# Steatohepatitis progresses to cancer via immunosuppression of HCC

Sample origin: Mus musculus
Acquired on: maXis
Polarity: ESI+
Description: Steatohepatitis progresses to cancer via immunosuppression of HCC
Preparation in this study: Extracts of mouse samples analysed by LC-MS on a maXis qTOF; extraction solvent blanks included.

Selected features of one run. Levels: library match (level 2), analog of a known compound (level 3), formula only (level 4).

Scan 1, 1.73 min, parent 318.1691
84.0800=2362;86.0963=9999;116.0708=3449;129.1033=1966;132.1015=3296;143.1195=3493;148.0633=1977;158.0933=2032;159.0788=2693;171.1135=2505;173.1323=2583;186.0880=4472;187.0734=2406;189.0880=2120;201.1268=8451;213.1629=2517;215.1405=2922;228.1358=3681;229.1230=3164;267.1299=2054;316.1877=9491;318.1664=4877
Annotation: Likely formula C13H23N3O6 ([M+H]+, ion C13H24N3O6+).
Peak assignments: 84.0800: C5H10N+ | 86.0963: C5H12N+ | 116.0708: C5H10NO2+ | 129.1033: C6H13N2O+ | 132.1015: C6H14NO2+ | 143.1195: C7H15N2O+ | 158.0933: C6H12N3O2+ | 159.0788: C6H11N2O3+ | 171.1135: C8H15N2O2+ | 186.0880: C7H12N3O3+ | 187.0734: C7H11N2O4+ | 189.0880: C7H13N2O4+ | 213.1629: C11H21N2O2+ | 215.1405: C10H19N2O3+ | 228.1358: C10H18N3O3+ loss of C3H6O3 | 318.1664: C13H24N3O6+ (precursor)

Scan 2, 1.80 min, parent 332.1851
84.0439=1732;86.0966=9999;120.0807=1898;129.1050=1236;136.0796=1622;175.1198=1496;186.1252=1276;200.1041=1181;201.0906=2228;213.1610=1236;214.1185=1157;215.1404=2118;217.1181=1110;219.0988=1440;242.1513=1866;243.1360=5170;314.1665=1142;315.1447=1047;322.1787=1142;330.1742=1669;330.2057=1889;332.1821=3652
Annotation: Likely formula C14H25N3O6 ([M+H]+, ion C14H26N3O6+).
Peak assignments: 84.0439: C4H6NO+ | 86.0966: C5H12N+ | 120.0807: C8H10N+ | 186.1252: C8H16N3O2+ | 200.1041: C8H14N3O3+ | 213.1610: C11H21N2O2+ | 214.1185: C9H16N3O3+ | 215.1404: C10H19N2O3+ | 217.1181: C9H17N2O4+ | 219.0988: C8H15N2O5+ | 242.1513: C11H20N3O3+ loss of C3H6O3 | 243.1360: C11H19N2O4+ loss of C3H7NO2 | 332.1821: C14H26N3O6+ (precursor)

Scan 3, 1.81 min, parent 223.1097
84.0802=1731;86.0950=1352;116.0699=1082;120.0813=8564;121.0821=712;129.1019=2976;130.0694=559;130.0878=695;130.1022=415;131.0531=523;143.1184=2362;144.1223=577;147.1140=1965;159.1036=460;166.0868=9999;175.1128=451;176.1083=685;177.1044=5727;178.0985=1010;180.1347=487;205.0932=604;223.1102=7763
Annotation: Glycyl-phenylalanine, NCC(=O)NC(Cc1ccccc1)C(=O)O or a close isomer (C11H14N2O3, [M+H]+). Likely class: Carboxylic acids and derivatives.
Possible structures for C11H14N2O3 [M+H]+ (probability): Glycyl-phenylalanine, NCC(=O)NC(Cc1ccccc1)C(=O)O (94%) | other (6%)
Peak assignments: 84.0802: C5H10N+ | 86.0950: C5H12N+ | 116.0699: C5H10NO2+ | 120.0813: C8H10N+ | 130.0878: C6H12NO2+ loss of C5H3NO | 166.0868: C9H12NO2+ loss of C2H3NO | 177.1044: C10H13N2O+ loss of CH2O2 | 223.1102: C11H15N2O3+ (precursor)

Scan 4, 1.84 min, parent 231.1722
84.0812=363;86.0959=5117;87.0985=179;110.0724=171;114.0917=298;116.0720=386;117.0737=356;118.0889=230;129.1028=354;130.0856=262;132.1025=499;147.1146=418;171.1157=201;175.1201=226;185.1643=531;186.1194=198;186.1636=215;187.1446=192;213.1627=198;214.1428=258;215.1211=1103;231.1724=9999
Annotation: Likely formula C11H22N2O3 ([M+H]+, ion C11H23N2O3+). Likely class: Carboxylic acids and derivatives.
Possible structures for C11H22N2O3 [M+H]+ (probability): CCCCNCC(=O)NC(C(=O)O)C(C)C (30%) | Leucylvaline, CC(C)CC(N)C(=O)NC(C(=O)O)C(C)C (12%) | H-Ile-Val-OH, CCC(C)C(N)C(=O)NC(C(=O)O)C(C)C (7%) | Valylleucine, CC(C)CC(NC(=O)C(N)C(C)C)C(=O)O (4%) | other (47%)
Peak assignments: 84.0812: C5H10N+ | 86.0959: C5H12N+ | 114.0917: C6H12NO+ | 116.0720: C5H10NO2+ | 129.1028: C6H13N2O+ | 130.0856: C6H12NO2+ | 132.1025: C6H14NO2+ loss of C5H9NO | 147.1146: C6H15N2O2+ loss of C5H8O | 185.1643: C10H21N2O+ loss of CH2O2 | 214.1428: C11H20NO3+ loss of NH3 | 231.1724: C11H23N2O3+ (precursor)

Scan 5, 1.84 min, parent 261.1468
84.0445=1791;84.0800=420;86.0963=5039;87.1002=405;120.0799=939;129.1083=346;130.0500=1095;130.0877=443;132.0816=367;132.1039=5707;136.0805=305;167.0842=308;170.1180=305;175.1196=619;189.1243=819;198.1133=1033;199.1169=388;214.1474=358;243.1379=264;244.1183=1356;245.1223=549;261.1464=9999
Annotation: C11H20N2O5, [M+H]+: gamma-Glutamylleucine or an isomer (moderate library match). CC(C)CC(N=C(O)CCC(N)C(=O)O)C(=O)O. Belongs to Organic acids and derivatives > Carboxylic acids and derivatives.
Peak assignments: 84.0445: C4H6NO+ | 86.0963: C5H12N+ | 130.0500: C5H8NO3+ | 132.1039: C6H14NO2+ | 170.1180: C9H16NO2+ loss of C2H5NO3 | 198.1133: C10H16NO3+ loss of CH5NO2 | 243.1379: C11H19N2O4+ loss of H2O | 244.1183: C11H18NO5+ loss of NH3 | 261.1464: C11H21N2O5+ (precursor)

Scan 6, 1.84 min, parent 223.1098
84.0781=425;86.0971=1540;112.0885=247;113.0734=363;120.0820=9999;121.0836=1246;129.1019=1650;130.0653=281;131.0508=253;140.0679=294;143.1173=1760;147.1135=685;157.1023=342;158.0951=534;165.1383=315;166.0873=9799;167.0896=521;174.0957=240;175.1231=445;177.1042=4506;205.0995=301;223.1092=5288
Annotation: Formula C11H14N2O3, ion [M+H]+. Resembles Glycyl-L-phenylalanine (C(=O)(CN)NC(Cc1ccccc1)C(=O)O) but not peak for peak; possibly an isomer.
Peak assignments: 120.0820: C8H10N+ | 131.0508: C9H7O+ loss of C2H8N2O2 | 166.0873: C9H12NO2+ loss of C2H3NO | 177.1042: C10H13N2O+ loss of CH2O2 | 205.0995: C11H13N2O2+ loss of H2O | 223.1092: C11H15N2O3+ (precursor)

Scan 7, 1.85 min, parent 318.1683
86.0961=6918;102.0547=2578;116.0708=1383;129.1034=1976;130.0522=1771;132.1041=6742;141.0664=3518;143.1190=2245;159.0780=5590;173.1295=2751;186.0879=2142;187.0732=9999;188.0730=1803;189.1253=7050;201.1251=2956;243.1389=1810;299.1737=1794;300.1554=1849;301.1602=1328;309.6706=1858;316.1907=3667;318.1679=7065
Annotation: Likely formula C13H23N3O6 ([M+H]+, ion C13H24N3O6+).
Peak assignments: 86.0961: C5H12N+ | 102.0547: C4H8NO2+ | 116.0708: C5H10NO2+ | 129.1034: C6H13N2O+ | 130.0522: C5H8NO3+ | 132.1041: C6H14NO2+ | 141.0664: C6H9N2O2+ | 143.1190: C7H15N2O+ | 159.0780: C6H11N2O3+ | 173.1295: C8H17N2O2+ | 186.0879: C7H12N3O3+ | 187.0732: C7H11N2O4+ | 188.0730: C11H10NO2+ | 189.1253: C8H17N2O3+ | 201.1251: C9H17N2O3+ | 300.1554: C13H22N3O5+ loss of H2O | 318.1679: C13H24N3O6+ (precursor)

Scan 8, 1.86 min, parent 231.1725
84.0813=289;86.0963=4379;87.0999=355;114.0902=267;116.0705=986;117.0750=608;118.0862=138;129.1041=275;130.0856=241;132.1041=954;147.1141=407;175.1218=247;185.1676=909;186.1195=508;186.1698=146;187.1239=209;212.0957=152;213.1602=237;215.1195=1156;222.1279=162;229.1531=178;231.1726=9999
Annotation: Likely formula C11H22N2O3 ([M+H]+, ion C11H23N2O3+). Likely class: Carboxylic acids and derivatives.
Possible structures for C11H22N2O3 [M+H]+ (probability): CCCCNCC(=O)NC(C(=O)O)C(C)C (30%) | Leucylvaline, CC(C)CC(N)C(=O)NC(C(=O)O)C(C)C (12%) | H-Ile-Val-OH, CCC(C)C(N)C(=O)NC(C(=O)O)C(C)C (7%) | Valylleucine, CC(C)CC(NC(=O)C(N)C(C)C)C(=O)O (4%) | other (47%)
Peak assignments: 84.0813: C5H10N+ | 86.0963: C5H12N+ | 114.0902: C6H12NO+ | 116.0705: C5H10NO2+ | 129.1041: C6H13N2O+ | 130.0856: C6H12NO2+ | 132.1041: C6H14NO2+ loss of C5H9NO | 147.1141: C6H15N2O2+ loss of C5H8O | 185.1676: C10H21N2O+ loss of CH2O2 | 213.1602: C11H21N2O2+ loss of H2O | 231.1726: C11H23N2O3+ (precursor)
